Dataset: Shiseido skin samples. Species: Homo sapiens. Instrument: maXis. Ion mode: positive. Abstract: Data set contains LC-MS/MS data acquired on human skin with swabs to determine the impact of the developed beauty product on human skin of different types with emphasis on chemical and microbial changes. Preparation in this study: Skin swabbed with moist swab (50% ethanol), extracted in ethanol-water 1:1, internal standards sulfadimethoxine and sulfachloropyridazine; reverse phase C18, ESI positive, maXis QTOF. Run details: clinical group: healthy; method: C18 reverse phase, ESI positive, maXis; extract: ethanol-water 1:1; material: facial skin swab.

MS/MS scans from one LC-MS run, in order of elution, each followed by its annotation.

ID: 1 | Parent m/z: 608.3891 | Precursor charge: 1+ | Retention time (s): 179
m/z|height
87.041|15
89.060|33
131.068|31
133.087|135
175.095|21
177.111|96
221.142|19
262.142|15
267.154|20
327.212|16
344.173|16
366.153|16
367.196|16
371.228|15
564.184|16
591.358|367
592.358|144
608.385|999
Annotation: Ion formula C26H58NO14+; adduct and structure open. Likely class: Organooxygen compounds.
Annotated peaks: 89.060 = C4H9O2+; 133.087 = C6H13O3+; 175.095 = C8H15O4+; 177.111 = C8H17O4+; 262.142 = C15H20NO3+; 327.212 = C25H27+; 371.228 = C16H35O9+; 591.358 = C26H55O14+; 592.358 = C25H54NO14+; 608.385 = C26H58NO14+ (precursor)

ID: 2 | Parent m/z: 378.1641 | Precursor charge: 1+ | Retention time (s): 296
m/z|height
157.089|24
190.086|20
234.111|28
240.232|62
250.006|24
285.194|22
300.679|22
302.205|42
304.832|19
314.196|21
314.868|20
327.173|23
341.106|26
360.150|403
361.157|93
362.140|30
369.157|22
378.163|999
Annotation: C21H25ClFNO2, seen as [M+H]+; assigned to Reduced haloperidol, OC(CCCN1CCC(O)(c2ccc(Cl)cc2)CC1)c1ccc(F)cc1.
Structure candidates for C21H25ClFNO2 [M+H]+, most likely first: Reduced haloperidol, OC(CCCN1CCC(O)(c2ccc(Cl)cc2)CC1)c1ccc(F)cc1 (1.00); something else (0.00)
Annotated peaks: 190.086 = C11H12NO2+; 250.006 = C12H6ClFNO2+; 327.173 = C21H24FO2+; 360.150 = C21H24ClFNO+; 378.163 = C21H26ClFNO2+ (precursor)

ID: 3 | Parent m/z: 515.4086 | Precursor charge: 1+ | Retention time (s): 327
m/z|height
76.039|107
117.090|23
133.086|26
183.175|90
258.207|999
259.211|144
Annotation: Ion formula C28H55N2O6+; adduct and structure open. Likely class: Carboxylic acids and derivatives.
Annotated peaks: 76.039 = C2H6NO2+; 183.175 = C12H23O+; 258.207 = C14H28NO3+

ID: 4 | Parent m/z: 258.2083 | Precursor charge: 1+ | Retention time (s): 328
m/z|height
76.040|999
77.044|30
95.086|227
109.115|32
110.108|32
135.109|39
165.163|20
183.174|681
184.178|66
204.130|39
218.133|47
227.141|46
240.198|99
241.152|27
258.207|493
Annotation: Ion formula C14H28NO3+; adduct and structure open. Likely class: Carboxylic acids and derivatives.
Annotated peaks: 76.040 = C2H6NO2+; 95.086 = C7H11+; 183.174 = C12H23O+; 240.198 = C14H26NO2+; 258.207 = C14H28NO3+ (precursor)

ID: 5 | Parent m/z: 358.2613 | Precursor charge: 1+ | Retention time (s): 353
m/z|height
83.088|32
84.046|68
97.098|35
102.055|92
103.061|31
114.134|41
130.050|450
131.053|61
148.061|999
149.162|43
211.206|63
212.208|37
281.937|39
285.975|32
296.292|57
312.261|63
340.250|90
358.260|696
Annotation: Ion formula C19H36NO5+; adduct and structure open. Likely class: Carboxylic acids and derivatives.
Annotated peaks: 84.046 = C4H6NO+; 102.055 = C4H8NO2+; 130.050 = C5H8NO3+; 148.061 = C5H10NO4+; 211.206 = C14H27O+; 340.250 = C19H34NO4+; 358.260 = C19H36NO5+ (precursor)

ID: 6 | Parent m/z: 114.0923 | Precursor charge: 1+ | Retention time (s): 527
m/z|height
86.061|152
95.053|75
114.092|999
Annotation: Ion formula C6H12NO+; adduct and structure open.
Annotated peaks: 86.061 = C4H8NO+; 114.092 = C6H12NO+ (precursor)
